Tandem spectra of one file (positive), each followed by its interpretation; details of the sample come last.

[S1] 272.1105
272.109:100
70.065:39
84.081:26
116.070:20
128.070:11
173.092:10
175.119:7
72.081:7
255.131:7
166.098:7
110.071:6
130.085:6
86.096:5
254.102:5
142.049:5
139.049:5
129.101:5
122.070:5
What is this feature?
The ion is C10H19NNaO6+. Another ion of the same compound would help confirm this. Confidence 0.93. RT = 0.4 min.
Peak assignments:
  m/z 272.109 C10H19NNaO6+ precursor
  m/z 142.049 C6H8NO3+
  m/z 130.085 C6H12NO2+
  m/z 128.070 C6H10NO2+
  m/z 116.070 C5H10NO2+
  m/z 86.096 C5H12N+
  m/z 84.081 C5H10N+
  m/z 72.081 C4H10N+
  m/z 70.065 C4H8N+

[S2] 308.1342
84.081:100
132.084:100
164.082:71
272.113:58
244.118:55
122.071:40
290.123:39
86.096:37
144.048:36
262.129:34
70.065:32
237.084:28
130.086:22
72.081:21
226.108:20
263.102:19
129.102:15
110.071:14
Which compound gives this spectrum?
Ion C12H22NO8+, likely [M+H]+ of C12H21NO8; structure open. Confidence 0.92. RT = 0.4 min.
Peak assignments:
  m/z 290.123 C12H20NO7+ loss of H2O
  m/z 272.113 C12H18NO6+ loss of 2 H2O
  m/z 262.129 C11H20NO6+ loss of CH2O2
  m/z 244.118 C11H18NO5+ loss of CH2O2 + H2O
  m/z 226.108 C11H16NO4+ loss of CH6O4
  m/z 130.086 C6H12NO2+
  m/z 86.096 C5H12N+
  m/z 84.081 C5H10N+
  m/z 72.081 C4H10N+
  m/z 70.065 C4H8N+

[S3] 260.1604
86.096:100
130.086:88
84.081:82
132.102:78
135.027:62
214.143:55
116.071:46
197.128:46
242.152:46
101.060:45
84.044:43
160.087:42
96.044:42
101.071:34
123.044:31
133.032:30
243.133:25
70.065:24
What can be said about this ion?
Tentative composition C11H22N3O4+. Class: Carboxylic acids and derivatives. Confidence 0.80. RT = 0.6 min.
Peak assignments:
  m/z 243.133 C11H19N2O4+ loss of NH3
  m/z 197.128 C10H17N2O2+ loss of CH5NO2
  m/z 160.087 C9H10N3+
  m/z 132.102 C6H14NO2+
  m/z 130.086 C6H12NO2+
  m/z 123.044 C7H7O2+
  m/z 116.071 C5H10NO2+
  m/z 101.071 C4H9N2O+
  m/z 101.060 C5H9O2+
  m/z 96.044 C5H6NO+
  m/z 86.096 C5H12N+
  m/z 84.081 C5H10N+
  m/z 84.044 C4H6NO+
  m/z 70.065 C4H8N+
Possible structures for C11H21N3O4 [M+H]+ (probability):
  Gly-Ala-Ile, CCC(C)C(NC(=O)C(C)NC(=O)CN)C(=O)O, p=6%
  CC(=O)NC(C)C(=O)NC(CCCCN)C(=O)O (in silico), p=4%
  Gln-Leu, CC(C)CC(NC(=O)C(N)CCC(N)=O)C(=O)O, p=3%
  CC(C)CC(NC(=O)CCC(N)C(N)=O)C(=O)O (in silico), p=3%
  not listed, p=84%

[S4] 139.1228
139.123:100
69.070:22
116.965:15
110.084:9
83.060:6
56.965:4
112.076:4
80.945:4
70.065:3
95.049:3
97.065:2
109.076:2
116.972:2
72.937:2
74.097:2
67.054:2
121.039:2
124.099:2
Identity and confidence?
The ion is C8H15N2+. Another ion of the same compound would help confirm this. Confidence 0.92. RT = 0.6 min.
Peak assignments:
  m/z 139.123 C8H15N2+ precursor
  m/z 109.076 C6H9N2+ loss of C2H6
  m/z 83.060 C4H7N2+ loss of C4H8
  m/z 74.097 C4H12N+ loss of C4H3N
  m/z 70.065 C4H8N+ loss of C4H7N
  m/z 69.070 C5H9+ loss of C3H6N2
  m/z 67.054 C5H7+ loss of C3H8N2

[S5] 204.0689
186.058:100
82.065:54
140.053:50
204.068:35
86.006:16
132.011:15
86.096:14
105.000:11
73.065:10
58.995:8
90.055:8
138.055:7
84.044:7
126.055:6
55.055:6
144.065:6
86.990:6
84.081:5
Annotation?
The ion is C8H14NO3S+. Class: Carboxylic acids and derivatives. Confidence 0.93. RT = 0.7 min.
Peak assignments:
  m/z 204.068 C8H14NO3S+ precursor
  m/z 186.058 C8H12NO2S+ loss of H2O
  m/z 144.065 C6H10NO3+ loss of C2H4S
  m/z 140.053 C7H10NS+ loss of CH2O2 + H2O
  m/z 138.055 C7H8NO2+ loss of CH6OS
  m/z 132.011 C4H6NO2S+ loss of C4H8O
  m/z 126.055 C6H8NO2+ loss of C2H6OS
  m/z 105.000 C3H5O2S+ loss of C5H9NO
  m/z 90.055 C3H8NO2+
  m/z 86.990 C3H3OS+
  m/z 86.096 C5H12N+
  m/z 86.006 C3H4NS+
  m/z 84.081 C5H10N+
  m/z 84.044 C4H6NO+
  m/z 82.065 C5H8N+
  m/z 73.065 C4H9O+
  m/z 58.995 C2H3S+
  m/z 55.055 C4H7+

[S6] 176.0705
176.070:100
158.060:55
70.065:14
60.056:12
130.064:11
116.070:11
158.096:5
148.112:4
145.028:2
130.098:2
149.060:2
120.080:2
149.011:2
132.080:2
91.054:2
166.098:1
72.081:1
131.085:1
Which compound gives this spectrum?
Ion C10H10NO2+, likely [M+H]+ of C10H9NO2; structure open. Confidence 0.85. RT = 0.7 min.
Peak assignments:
  m/z 176.070 C10H10NO2+ precursor
  m/z 158.060 C10H8NO+ loss of H2O
  m/z 130.064 C9H8N+ loss of CH2O2

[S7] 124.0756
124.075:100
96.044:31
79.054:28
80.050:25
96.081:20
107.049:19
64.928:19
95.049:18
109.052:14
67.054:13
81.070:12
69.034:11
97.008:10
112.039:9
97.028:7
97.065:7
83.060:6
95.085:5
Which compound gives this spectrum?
The ion is C7H10NO+. Confidence 1.00. RT = 0.8 min.
Peak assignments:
  m/z 124.075 C7H10NO+ precursor
  m/z 109.052 C6H7NO+•
  m/z 107.049 C7H7O+ loss of NH3
  m/z 97.065 C6H9O+ loss of HCN
  m/z 96.081 C6H10N+ loss of CO
  m/z 96.044 C5H6NO+ loss of C2H4
  m/z 95.049 C6H7O+ loss of CH3N
  m/z 81.070 C6H9+ loss of HNCO
  m/z 80.050 C5H6N+ loss of C2H4O
  m/z 79.054 C6H7+ loss of CH3NO
  m/z 69.034 C4H5O+ loss of C3H5N
  m/z 67.054 C5H7+ loss of C2H3NO

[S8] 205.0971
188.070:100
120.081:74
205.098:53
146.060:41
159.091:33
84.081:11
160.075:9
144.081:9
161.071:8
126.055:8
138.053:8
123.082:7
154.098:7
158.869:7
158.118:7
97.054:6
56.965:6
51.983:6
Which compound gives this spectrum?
The ion is C11H13N2O2+. Confidence 1.00. RT = 0.8 min.
Peak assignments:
  m/z 205.098 C11H13N2O2+ precursor
  m/z 188.070 C11H10NO2+ loss of NH3
  m/z 161.071 C9H9N2O+ loss of C2H4O
  m/z 160.075 C10H10NO+ loss of CH3NO
  m/z 159.091 C10H11N2+ loss of CH2O2
  m/z 146.060 C9H8NO+ loss of C2H5NO
  m/z 144.081 C10H10N+ loss of CH3NO2
  m/z 126.055 C6H8NO2+ loss of C5H5N
  m/z 120.081 C8H10N+ loss of C3H3NO2
  m/z 84.081 C5H10N+
Possible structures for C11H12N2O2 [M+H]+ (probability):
  3-(2,3-dihydroindol-1-yl)-3-oxopropanamide, NC(=O)CC(=O)N1CCc2ccccc21, p=16%
  not listed, p=84%

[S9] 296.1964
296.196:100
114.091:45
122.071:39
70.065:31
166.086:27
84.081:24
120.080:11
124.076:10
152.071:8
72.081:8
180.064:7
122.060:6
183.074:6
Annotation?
Tentative composition C15H26N3O3+. Another ion of the same compound would help confirm this. Confidence 0.83. RT = 0.8 min.
Peak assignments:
  m/z 296.196 C15H26N3O3+ precursor
  m/z 180.064 C9H10NO3+
  m/z 166.086 C9H12NO2+
  m/z 152.071 C8H10NO2+
  m/z 122.071 C6H8N3+
  m/z 122.060 C7H8NO+
  m/z 120.080 C8H10N+
  m/z 114.091 C6H12NO+
  m/z 84.081 C5H10N+
  m/z 72.081 C4H10N+
  m/z 70.065 C4H8N+

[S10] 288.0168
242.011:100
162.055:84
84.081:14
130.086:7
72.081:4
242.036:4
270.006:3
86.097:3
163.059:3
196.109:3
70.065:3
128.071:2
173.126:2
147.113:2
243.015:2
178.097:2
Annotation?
Ion C10H10NO7S+, likely [M+H]+ of C10H9NO7S; structure open. Confidence 0.97. RT = 0.8 min.
Peak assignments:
  m/z 242.011 C9H8NO5S+ loss of CH2O2
  m/z 162.055 C9H8NO2+
Possible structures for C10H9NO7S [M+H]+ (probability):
  O=C(O)CC1C(=O)Nc2ccc(OS(=O)(=O)O)cc21 (in silico), p=14%
  not listed, p=86%

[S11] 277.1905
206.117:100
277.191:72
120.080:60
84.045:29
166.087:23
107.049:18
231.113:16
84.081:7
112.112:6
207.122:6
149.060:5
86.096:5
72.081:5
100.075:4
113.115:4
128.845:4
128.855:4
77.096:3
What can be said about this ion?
Ion C16H25N2O2+, likely [M+H]+ of C16H24N2O2; structure open. Confidence 0.90. RT = 1.0 min.
Peak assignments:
  m/z 277.191 C16H25N2O2+ precursor
  m/z 206.117 C12H16NO2+ loss of C4H9N
  m/z 166.087 C9H12NO2+
  m/z 149.060 C9H9O2+
  m/z 120.080 C8H10N+
  m/z 112.112 C7H14N+
  m/z 107.049 C7H7O+
  m/z 100.075 C5H10NO+
  m/z 86.096 C5H12N+
  m/z 84.081 C5H10N+
  m/z 84.045 C4H6NO+
  m/z 72.081 C4H10N+
Possible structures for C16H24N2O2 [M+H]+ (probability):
  O=C(CCc1ccc(O)cc1)NCCCN1CCCC1 (in silico), p=18%
  not listed, p=82%

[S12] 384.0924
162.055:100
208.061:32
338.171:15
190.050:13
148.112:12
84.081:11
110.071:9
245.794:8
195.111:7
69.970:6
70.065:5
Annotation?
Ion C16H18NO10+, likely [M+H]+ of C16H17NO10; structure open. Confidence 0.95. RT = 1.1 min.
Peak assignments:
  m/z 208.061 C10H10NO4+
  m/z 190.050 C10H8NO3+
  m/z 162.055 C9H8NO2+
  m/z 148.112 C10H14N+
  m/z 84.081 C5H10N+
  m/z 70.065 C4H8N+

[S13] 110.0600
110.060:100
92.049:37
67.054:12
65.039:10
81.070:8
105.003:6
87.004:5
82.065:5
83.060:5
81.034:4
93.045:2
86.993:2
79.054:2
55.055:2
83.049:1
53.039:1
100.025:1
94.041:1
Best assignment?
The ion is C6H8NO+. Confidence 1.00. RT = 1.4 min.
Peak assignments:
  m/z 110.060 C6H8NO+ precursor
  m/z 92.049 C6H6N+ loss of H2O
  m/z 82.065 C5H8N+ loss of CO
  m/z 81.034 C5H5O+ loss of CH3N
  m/z 67.054 C5H7+ loss of HNCO
  m/z 65.039 C5H5+ loss of CH3NO
  m/z 55.055 C4H7+ loss of C2HNO

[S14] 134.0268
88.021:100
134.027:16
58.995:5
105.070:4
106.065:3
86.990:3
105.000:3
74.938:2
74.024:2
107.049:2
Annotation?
The ion is C4H8NO2S+. Class: Carboxylic acids and derivatives. Confidence 1.00. RT = 1.9 min.
Peak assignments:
  m/z 134.027 C4H8NO2S+ precursor
  m/z 88.021 C3H6NS+ loss of CH2O2
  m/z 58.995 C2H3S+ loss of C2H5NO2

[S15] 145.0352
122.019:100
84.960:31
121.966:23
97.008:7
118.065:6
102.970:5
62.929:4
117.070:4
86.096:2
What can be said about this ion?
Unassigned. RT = 2.0 min

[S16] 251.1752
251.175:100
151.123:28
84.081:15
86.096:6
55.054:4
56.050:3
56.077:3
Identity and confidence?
The ion is C14H23N2O2+. Confidence 0.91. RT = 2.0 min.
Peak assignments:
  m/z 251.175 C14H23N2O2+ precursor
  m/z 151.123 C9H15N2+
  m/z 86.096 C5H12N+
  m/z 84.081 C5H10N+
  m/z 56.050 C3H6N+
  m/z 55.054 C4H7+
Possible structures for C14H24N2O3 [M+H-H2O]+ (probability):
  tert-butyl 3-(cyclopropylcarbamoyl)piperidine-1-carboxylate, CC(C)(C)OC(=O)N1CCCC(C(=O)NC2CC2)C1, p=16%
  not listed, p=84%

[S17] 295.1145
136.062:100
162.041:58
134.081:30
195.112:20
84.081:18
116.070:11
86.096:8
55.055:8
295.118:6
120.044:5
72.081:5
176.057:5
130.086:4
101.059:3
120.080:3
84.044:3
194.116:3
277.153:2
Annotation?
Ion C11H15N6O4+, likely [M+H]+ of C11H14N6O4; structure open. Confidence 0.96. RT = 2.2 min.
Peak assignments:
  m/z 295.118 C11H15N6O4+ precursor
  m/z 176.057 C7H6N5O+
  m/z 162.041 C6H4N5O+
  m/z 136.062 C5H6N5+
  m/z 134.081 C5H12NO3+
  m/z 130.086 C6H12NO2+
  m/z 120.044 C7H6NO+
  m/z 116.070 C5H10NO2+
  m/z 86.096 C5H12N+
  m/z 84.081 C5H10N+
  m/z 72.081 C4H10N+
  m/z 55.055 C4H7+
Possible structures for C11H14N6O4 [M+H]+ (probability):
  COC(=O)C(NC(=O)Nc1ncnc2nc[nH]c12)C(C)O (in silico), p=21%
  not listed, p=79%

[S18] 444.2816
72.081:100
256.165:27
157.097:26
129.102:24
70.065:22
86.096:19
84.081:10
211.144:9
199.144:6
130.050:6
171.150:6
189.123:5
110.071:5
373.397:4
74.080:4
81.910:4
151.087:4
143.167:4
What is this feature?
Ion C20H38N5O6+, likely [M+H]+ of C20H37N5O6; structure open. Confidence 0.95. RT = 2.2 min.
Peak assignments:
  m/z 256.165 C12H22N3O3+
  m/z 211.144 C11H19N2O2+
  m/z 199.144 C10H19N2O2+
  m/z 189.123 C8H17N2O3+
  m/z 171.150 C9H19N2O+
  m/z 157.097 C7H13N2O2+
  m/z 151.087 C8H11N2O+
  m/z 130.050 C5H8NO3+
  m/z 129.102 C6H13N2O+
  m/z 110.071 C5H8N3+
  m/z 86.096 C5H12N+
  m/z 84.081 C5H10N+
  m/z 72.081 C4H10N+
  m/z 70.065 C4H8N+
Possible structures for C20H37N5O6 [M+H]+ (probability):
  CC(NC(=O)C(NC(=O)C(NC(=O)C(NC(=O)CN)C(C)C)C(C)C)C(C)C)C(=O)O (in silico), p=12%
  CC(NC(=O)C(NC(=O)C(NC(=O)CN)C(C)C)C(C)C)C(=O)NC(C(=O)O)C(C)C (in silico), p=3%
  not listed, p=85%

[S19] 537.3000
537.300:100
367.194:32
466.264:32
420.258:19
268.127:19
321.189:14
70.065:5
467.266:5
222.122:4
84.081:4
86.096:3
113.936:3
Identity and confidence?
Ion C23H42N6NaO7+, likely [M+Na]+ of C23H42N6O7; structure open. Confidence 0.96. RT = 2.4 min.
Peak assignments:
  m/z 537.300 C23H42N6NaO7+ precursor
  m/z 420.258 C19H35N5NaO4+
  m/z 268.127 C10H19N3NaO4+
  m/z 222.122 C9H17N3NaO2+
  m/z 86.096 C5H12N+
  m/z 84.081 C5H10N+
  m/z 70.065 C4H8N+

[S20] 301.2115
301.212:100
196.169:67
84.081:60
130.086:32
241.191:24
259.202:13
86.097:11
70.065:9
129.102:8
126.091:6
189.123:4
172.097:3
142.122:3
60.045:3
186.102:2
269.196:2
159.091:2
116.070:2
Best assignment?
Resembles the [M+H]+ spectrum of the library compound (CCCCCCNCCCCC(NC(C)=O)C(=O)O, m/z 273.2173); the precursor differs by +CO. (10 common, 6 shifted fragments) Ion C15H29N2O4+, neutral C15H28N2O4. The link is tentative. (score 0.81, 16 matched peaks). RT = 2.4 min.
Peak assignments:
  m/z 301.212 C15H29N2O4+ precursor
  m/z 259.202 C13H27N2O3+ loss of C2H2O
  m/z 241.191 C13H25N2O2+ loss of C2H4O2
  m/z 196.169 C12H22NO+
  m/z 172.097 C8H14NO3+
  m/z 130.086 C6H12NO2+
  m/z 129.102 C6H13N2O+
  m/z 126.091 C7H12NO+
  m/z 86.097 C5H12N+
  m/z 84.081 C5H10N+
  m/z 60.045 C2H6NO+

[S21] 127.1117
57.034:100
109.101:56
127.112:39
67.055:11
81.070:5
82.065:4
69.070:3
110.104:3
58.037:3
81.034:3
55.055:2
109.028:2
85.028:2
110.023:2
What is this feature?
Ion C8H15O+, likely [M+H]+ of C8H14O; structure open. Class: Organooxygen compounds. Confidence 0.87. RT = 2.6 min.
Peak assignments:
  m/z 127.112 C8H15O+ precursor
  m/z 109.101 C8H13+ loss of H2O
  m/z 81.070 C6H9+ loss of C2H6O
  m/z 67.055 C5H7+ loss of C3H8O
  m/z 57.034 C3H5O+ loss of C5H10
Possible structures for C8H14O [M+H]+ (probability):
  octenal, CCCCCC=CC=O, p=48%
  oct-6-en-3-one, CC=CCCC(=O)CC, p=7%
  5-methylhept-2-enal, CCC(C)CC=CC=O, p=3%
  not listed, p=42%

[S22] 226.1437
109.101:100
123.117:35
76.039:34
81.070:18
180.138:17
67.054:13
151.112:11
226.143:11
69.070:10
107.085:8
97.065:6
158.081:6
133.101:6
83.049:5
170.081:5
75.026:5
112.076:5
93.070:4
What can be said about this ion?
The ion is C12H20NO3+. Confidence 1.00. RT = 2.6 min.
Peak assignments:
  m/z 226.143 C12H20NO3+ precursor
  m/z 180.138 C11H18NO+ loss of CH2O2
  m/z 170.081 C8H12NO3+ loss of C4H8
  m/z 158.081 C7H12NO3+ loss of C5H8
  m/z 151.112 C10H15O+ loss of C2H5NO2
  m/z 133.101 C10H13+ loss of C2H7NO3
  m/z 123.117 C9H15+
  m/z 112.076 C6H10NO+
  m/z 109.101 C8H13+
  m/z 107.085 C8H11+
  m/z 97.065 C6H9O+
  m/z 93.070 C7H9+
  m/z 83.049 C5H7O+
  m/z 81.070 C6H9+
  m/z 76.039 C2H6NO2+
  m/z 69.070 C5H9+
  m/z 67.054 C5H7+

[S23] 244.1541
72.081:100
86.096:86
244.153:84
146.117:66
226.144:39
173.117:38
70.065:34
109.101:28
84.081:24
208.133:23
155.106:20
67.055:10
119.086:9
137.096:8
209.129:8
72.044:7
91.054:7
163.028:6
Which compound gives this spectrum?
The ion is C12H22NO4+. Class: Carboxylic acids and derivatives. Confidence 0.99. RT = 2.7 min.
Peak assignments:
  m/z 244.153 C12H22NO4+ precursor
  m/z 226.144 C12H20NO3+ loss of H2O
  m/z 208.133 C12H18NO2+ loss of 2 H2O
  m/z 173.117 C9H17O3+ loss of C3H5NO
  m/z 155.106 C9H15O2+ loss of C3H7NO2
  m/z 146.117 C7H16NO2+ loss of C5H6O2
  m/z 137.096 C9H13O+
  m/z 119.086 C9H11+
  m/z 109.101 C8H13+
  m/z 91.054 C7H7+
  m/z 86.096 C5H12N+
  m/z 84.081 C5H10N+
  m/z 72.081 C4H10N+
  m/z 72.044 C3H6NO+
  m/z 70.065 C4H8N+
  m/z 67.055 C5H7+

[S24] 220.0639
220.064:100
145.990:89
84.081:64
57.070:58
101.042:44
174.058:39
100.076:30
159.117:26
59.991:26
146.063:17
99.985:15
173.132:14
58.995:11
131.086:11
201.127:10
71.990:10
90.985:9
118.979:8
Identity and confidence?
Ion C8H14NO4S+, likely [M+H]+ of C8H13NO4S; structure open. Confidence 0.96. RT = 2.8 min.
Peak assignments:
  m/z 220.064 C8H14NO4S+ precursor
  m/z 174.058 C7H12NO2S+ loss of CH2O2
  m/z 146.063 C6H12NOS+ loss of C2H2O3
  m/z 145.990 C4H4NO3S+ loss of C4H10O
  m/z 118.979 C3H3O3S+
  m/z 101.042 C5H9S+
  m/z 100.076 C5H10NO+
  m/z 99.985 C3H2NOS+
  m/z 90.985 C2H3O2S+
  m/z 84.081 C5H10N+
  m/z 71.990 C2H2NS+
  m/z 59.991 CH2NS+
  m/z 58.995 C2H3S+
  m/z 57.070 C4H9+

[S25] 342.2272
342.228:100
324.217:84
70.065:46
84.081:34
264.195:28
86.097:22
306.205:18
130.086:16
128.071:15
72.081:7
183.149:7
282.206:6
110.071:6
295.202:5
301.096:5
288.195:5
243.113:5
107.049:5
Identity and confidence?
The ion is C18H32NO5+. Confidence 0.98. RT = 2.9 min.
Peak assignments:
  m/z 342.228 C18H32NO5+ precursor
  m/z 324.217 C18H30NO4+ loss of H2O
  m/z 306.205 C18H28NO3+ loss of 2 H2O
  m/z 288.195 C18H26NO2+ loss of 3 H2O
  m/z 282.206 C16H28NO3+ loss of C2H4O2
  m/z 264.195 C16H26NO2+ loss of C2H6O3
  m/z 130.086 C6H12NO2+
  m/z 128.071 C6H10NO2+
  m/z 107.049 C7H7O+
  m/z 86.097 C5H12N+
  m/z 84.081 C5H10N+
  m/z 72.081 C4H10N+
  m/z 70.065 C4H8N+

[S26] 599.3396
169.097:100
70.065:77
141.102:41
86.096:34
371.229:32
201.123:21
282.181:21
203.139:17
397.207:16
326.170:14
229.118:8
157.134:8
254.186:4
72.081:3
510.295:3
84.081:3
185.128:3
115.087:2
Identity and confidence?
Ion C27H47N6O9+, likely [M+H]+ of C27H46N6O9; structure open. Class: Polypeptides. Confidence 0.99. RT = 3.0 min.
Peak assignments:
  m/z 397.207 C18H29N4O6+
  m/z 371.229 C17H31N4O5+
  m/z 326.170 C15H24N3O5+
  m/z 282.181 C14H24N3O3+
  m/z 229.118 C10H17N2O4+
  m/z 203.139 C9H19N2O3+
  m/z 201.123 C9H17N2O3+
  m/z 169.097 C8H13N2O2+
  m/z 157.134 C8H17N2O+
  m/z 141.102 C7H13N2O+
  m/z 86.096 C5H12N+
  m/z 70.065 C4H8N+

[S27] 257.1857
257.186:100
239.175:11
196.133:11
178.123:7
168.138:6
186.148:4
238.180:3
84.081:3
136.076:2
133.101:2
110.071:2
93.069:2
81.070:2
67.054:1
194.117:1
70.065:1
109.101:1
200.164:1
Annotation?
The ion is C13H25N2O3+. Confidence 0.96. RT = 3.0 min.
Peak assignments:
  m/z 257.186 C13H25N2O3+ precursor
  m/z 239.175 C13H23N2O2+ loss of H2O
  m/z 200.164 C11H22NO2+ loss of C2H3NO
  m/z 196.133 C11H18NO2+ loss of C2H7NO
  m/z 194.117 C11H16NO2+ loss of C2H9NO
  m/z 186.148 C10H20NO2+ loss of C3H5NO
  m/z 178.123 C11H16NO+ loss of C2H9NO2
  m/z 168.138 C10H18NO+ loss of C3H7NO2
  m/z 136.076 C8H10NO+
  m/z 133.101 C10H13+
  m/z 109.101 C8H13+
  m/z 93.069 C7H9+
  m/z 84.081 C5H10N+
  m/z 81.070 C6H9+
  m/z 70.065 C4H8N+
  m/z 67.054 C5H7+

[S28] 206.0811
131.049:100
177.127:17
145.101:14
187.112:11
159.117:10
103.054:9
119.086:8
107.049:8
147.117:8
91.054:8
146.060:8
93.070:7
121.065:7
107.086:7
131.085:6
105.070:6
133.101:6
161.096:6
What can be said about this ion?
The ion is C11H12NO3+. Confidence 0.97. RT = 3.1 min.
Peak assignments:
  m/z 146.060 C9H8NO+ loss of C2H4O2
  m/z 131.085 C10H11+ loss of CHNO3
  m/z 131.049 C9H7O+ loss of C2H5NO2
  m/z 121.065 C8H9O+ loss of C3H3NO2
  m/z 119.086 C9H11+ loss of C2HNO3
  m/z 107.086 C8H11+ loss of C3HNO3
  m/z 107.049 C7H7O+ loss of C4H5NO2
  m/z 105.070 C8H9+
  m/z 103.054 C8H7+
  m/z 93.070 C7H9+
  m/z 91.054 C7H7+

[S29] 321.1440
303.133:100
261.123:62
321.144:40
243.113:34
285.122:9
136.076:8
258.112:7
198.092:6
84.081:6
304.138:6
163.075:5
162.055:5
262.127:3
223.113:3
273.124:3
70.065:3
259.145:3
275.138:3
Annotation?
Tentative composition C16H21N2O5+. Confidence 0.81. RT = 3.1 min.
Peak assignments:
  m/z 321.144 C16H21N2O5+ precursor
  m/z 303.133 C16H19N2O4+ loss of H2O
  m/z 285.122 C16H17N2O3+ loss of 2 H2O
  m/z 261.123 C14H17N2O3+ loss of C2H4O2
  m/z 258.112 C15H16NO3+ loss of CH5NO2
  m/z 243.113 C14H15N2O2+ loss of C2H6O3
  m/z 198.092 C13H12NO+
  m/z 163.075 C10H11O2+
  m/z 162.055 C9H8NO2+
  m/z 136.076 C8H10NO+
  m/z 84.081 C5H10N+

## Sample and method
Source: Mus musculus
MS platform: Q Exactive
Study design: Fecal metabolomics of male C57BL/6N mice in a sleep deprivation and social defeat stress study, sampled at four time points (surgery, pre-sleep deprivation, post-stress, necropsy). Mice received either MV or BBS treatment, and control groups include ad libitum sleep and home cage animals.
Sample metadata: material: stool; strain: C57BL/6N; sleep: sleep deprivation; treatment: BBS (control); time: necropsy; latitude and longitude as deposited: 42.06 N, 87.67 W; extract: methanol-water (1:1); method: C18 reverse phase, positive mode, Q Exactive
Title: ONR Primary - Stool
